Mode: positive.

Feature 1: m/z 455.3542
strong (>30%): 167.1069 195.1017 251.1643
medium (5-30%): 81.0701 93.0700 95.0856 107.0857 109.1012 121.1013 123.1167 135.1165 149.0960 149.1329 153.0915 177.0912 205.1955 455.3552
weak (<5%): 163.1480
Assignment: Composition C30H47O3+; not identified further. (p = 1.00). tR 6.0 min.
Structure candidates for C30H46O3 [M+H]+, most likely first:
CC1=CCCC2(CC(CC(C)C)C3=C(O2)C(C)(C)C(=O)C(C)(C)C3=O)C2CC(C)(C)C2CC1, p=0.20
C=C1CCCC2(C)OC3=C(C(=O)C(C)(C)C(=O)C3(C)C)C(CC(C)C)C2CC2C1CC2(C)C, p=0.16
CC(C)CC1C2=C(OC3(C)C=C4C(C(C)C)CCC(C)C4CC13)C(C)(C)C(=O)C(C)(C)C2=O, p=0.12
C=C1CCC2C(CC(C)C)C3=C(OC2(C)CCC2C1CC2(C)C)C(C)(C)C(=O)C(C)(C)C3=O, p=0.07
other, p=0.45
Peak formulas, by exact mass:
m/z 455.3552 C30H47O3+ precursor
m/z 251.1643 C15H23O3+
m/z 205.1955 C15H25+
m/z 195.1017 C11H15O3+
m/z 177.0912 C11H13O2+
m/z 167.1069 C10H15O2+
m/z 163.1480 C12H19+
m/z 153.0915 C9H13O2+
m/z 149.1329 C11H17+
m/z 149.0960 C10H13O+
m/z 135.1165 C10H15+
m/z 123.1167 C9H15+
m/z 121.1013 C9H13+
m/z 109.1012 C8H13+
m/z 107.0857 C8H11+
m/z 95.0856 C7H11+
m/z 93.0700 C7H9+
m/z 81.0701 C6H9+

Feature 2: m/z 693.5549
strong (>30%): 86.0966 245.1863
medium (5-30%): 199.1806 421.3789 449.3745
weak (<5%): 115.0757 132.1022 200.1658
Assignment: C39H73N4O6+; most likely C39H72N4O6 as [M+H]+. No structure assigned. Likely class: Peptidomimetics. (p = 0.94). tR 6.1 min.
Peak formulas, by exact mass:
m/z 449.3745 C27H49N2O3+
m/z 421.3789 C26H49N2O2+
m/z 245.1863 C12H25N2O3+
m/z 199.1806 C11H23N2O+
m/z 86.0966 C5H12N+

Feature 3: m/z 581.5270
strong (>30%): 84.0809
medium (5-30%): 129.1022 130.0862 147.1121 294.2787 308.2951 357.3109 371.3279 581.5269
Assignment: Ion formula probably C35H69N2O4+. (p = 0.66). tR 6.4 min.
Peak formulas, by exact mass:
m/z 581.5269 C35H69N2O4+ precursor
m/z 371.3279 C21H43N2O3+
m/z 357.3109 C20H41N2O3+
m/z 308.2951 C20H38NO+
m/z 294.2787 C19H36NO+
m/z 147.1121 C6H15N2O2+
m/z 130.0862 C6H12NO2+
m/z 129.1022 C6H13N2O+
m/z 84.0809 C5H10N+

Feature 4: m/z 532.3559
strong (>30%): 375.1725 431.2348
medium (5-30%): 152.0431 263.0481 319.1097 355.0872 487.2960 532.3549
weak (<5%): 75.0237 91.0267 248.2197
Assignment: No annotation. tR 6.7 min.

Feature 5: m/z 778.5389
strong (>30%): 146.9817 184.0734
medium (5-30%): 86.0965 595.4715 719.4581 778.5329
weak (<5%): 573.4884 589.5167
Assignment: Composition C42H78NNaO8P+; not identified further. Likely class: Glycerophospholipids. (p = 0.97). tR 7.7 min.
Peak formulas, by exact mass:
m/z 778.5329 C42H78NNaO8P+ precursor
m/z 719.4581 C39H69NaO8P+
m/z 146.9817 C2H5NaO4P+
m/z 86.0965 C5H12N+

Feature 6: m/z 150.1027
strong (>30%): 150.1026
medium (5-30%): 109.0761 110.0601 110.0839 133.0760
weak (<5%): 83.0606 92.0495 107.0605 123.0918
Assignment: Composition C8H12N3+; not identified further. (p = 1.00). tR 7.7 min.
Peak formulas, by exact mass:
m/z 150.1026 C8H12N3+ precursor
m/z 133.0760 C8H9N2+
m/z 123.0918 C7H11N2+
m/z 109.0761 C6H9N2+
m/z 107.0605 C6H7N2+

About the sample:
Sample origin: Cucumis melo
MS platform: q-exactive
Material: root
Treatment: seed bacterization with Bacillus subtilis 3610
Time: 45 days plant
Title: Bacterized plants 2 - control and 3610
Tags: Bacillus, melon
